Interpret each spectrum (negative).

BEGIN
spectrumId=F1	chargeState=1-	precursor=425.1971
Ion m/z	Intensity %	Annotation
195.0665	10	C10H11O4-
381.2078	11	C24H29O4- (CO2 lost)
397.2027	17	C24H29O5- (CO lost)
425.1978	100	C25H29O6- precursor
END
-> Ion C25H29O6-, likely [M-H]- of C25H30O6; structure open. Confidence 0.92.

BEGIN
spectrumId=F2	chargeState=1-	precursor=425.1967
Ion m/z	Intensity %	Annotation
109.0656	1	C7H9O-
113.0246	1	C5H5O3-
133.0659	2	C9H9O-
150.0689	1
151.0765	3	C9H11O2-
177.0555	1	C10H9O3-
195.0663	10	C10H11O4-
259.1341	4	C16H19O3-
279.1754	1	C20H23O-
293.1910	1	C21H25O-
319.2070	2	C23H27O-
325.1808	1	C21H25O3-
337.2177	3	C23H29O2- (C2O4 lost)
353.2148	2
355.1916	3	C22H27O4- (C3H2O2 lost)
363.1967	3	C24H27O3- (CH2O3 lost)
365.1750	1	C23H25O4- (C2H4O2 lost)
381.2079	5	C24H29O4- (CO2 lost)
397.2019	13	C24H29O5- (CO lost)
407.1868	9	C25H27O5- (H2O lost)
425.1973	100	C25H29O6- precursor
END
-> Ion formula C25H29O6-; adduct and structure open. Confidence 1.00.

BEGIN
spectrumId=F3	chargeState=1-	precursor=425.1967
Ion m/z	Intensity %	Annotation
195.0664	5	C10H11O4-
381.2075	5	C24H29O4- (CO2 lost)
397.2023	11	C24H29O5- (CO lost)
425.1976	100	C25H29O6- precursor
END
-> Ion C25H29O6-, likely [M-H]- of C25H30O6; structure open. Confidence 0.92.

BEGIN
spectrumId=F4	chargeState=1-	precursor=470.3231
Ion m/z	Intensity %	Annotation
58.0294	1
72.0452	4	C3H6NO-
129.0667	1
130.0873	23	C6H12NO2-
138.0563	2	C7H8NO2-
182.1553	1
185.1661	3	C10H21N2O-
200.1663	1
209.0664	1
211.1455	1
229.1557	3	C11H21N2O3-
242.1873	10	C12H24N3O2-
286.1775	1
298.2137	1
328.1880	4	C15H26N3O5-
342.2030	11	C16H28N3O5-
452.3124	2	C24H42N3O5- (H2O lost)
470.3237	100	C24H44N3O6- precursor
END
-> Ion formula C24H44N3O6-; adduct and structure open. Confidence 0.99.

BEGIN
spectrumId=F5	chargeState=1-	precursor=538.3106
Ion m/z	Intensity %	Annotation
130.0872	28	C6H12NO2-
308.1591	15	C13H23N3NaO4-
350.1695	85	C15H25N3NaO5-
364.1853	42	C16H27N3NaO5-
470.3234	100	C24H44N3O6- (CHNaO2 lost)
492.3050	21	C24H43N3NaO6- (CH2O2 lost)
538.3111	35	C25H45N3NaO8- precursor
END
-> Ion formula C25H45N3NaO8-; adduct and structure open. This ion alone may not settle the call. Confidence 0.95.

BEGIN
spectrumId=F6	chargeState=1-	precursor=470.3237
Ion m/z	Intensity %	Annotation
58.0295	4	C2H4NO-
72.0453	1	C3H6NO-
73.0405	1
115.0513	1	C4H7N2O2-
130.0874	28	C6H12NO2-
138.0560	2	C7H8NO2-
155.0826	1
182.1548	1
185.1658	4	C10H21N2O-
197.0922	1
200.1656	1
211.1452	1
229.1559	4	C11H21N2O3-
242.1875	15	C12H24N3O2-
284.1985	1
286.1783	2	C13H24N3O4-
328.1880	11	C15H26N3O5-
342.2034	3	C16H28N3O5-
452.3138	3	C24H42N3O5- (H2O lost)
470.3242	100	C24H44N3O6- precursor
END
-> Ion formula C24H44N3O6-; adduct and structure open. Confidence 0.99.

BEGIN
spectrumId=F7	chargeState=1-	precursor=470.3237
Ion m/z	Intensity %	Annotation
58.0295	1	C2H4NO-
72.0453	4	C3H6NO-
129.0669	1	C5H9N2O2-
130.0876	23	C6H12NO2-
138.0567	2	C7H8NO2-
185.1664	3	C10H21N2O-
200.1662	1
211.1447	1
229.1558	3	C11H21N2O3-
242.1877	11	C12H24N3O2-
286.1768	1	C13H24N3O4-
298.2145	1
328.1878	4	C15H26N3O5-
342.2035	9	C16H28N3O5-
452.3130	2	C24H42N3O5- (H2O lost)
470.3242	100	C24H44N3O6- precursor
END
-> Ion formula C24H44N3O6-; adduct and structure open. Confidence 0.99.

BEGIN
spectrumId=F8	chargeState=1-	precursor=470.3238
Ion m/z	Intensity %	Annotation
58.0295	3	C2H4NO-
72.0453	13	C3H6NO-
73.0405	5	C2H5N2O-
125.0719	2
127.0877	3	C6H11N2O-
129.1034	3	C6H13N2O-
130.0875	57	C6H12NO2-
138.0561	2
143.1189	3	C7H15N2O-
154.0988	2
155.0828	3	C7H11N2O2-
168.0909	3
185.1662	35	C10H21N2O-
229.1559	5	C11H21N2O3-
242.1878	18	C12H24N3O2-
328.1873	7	C15H26N3O5-
342.2034	18	C16H28N3O5-
452.3122	3	C24H42N3O5- (H2O lost)
470.3241	100	C24H44N3O6- precursor
END
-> Ion C24H44N3O6-, likely [M-H]- of C24H45N3O6; structure open. Confidence 0.98.
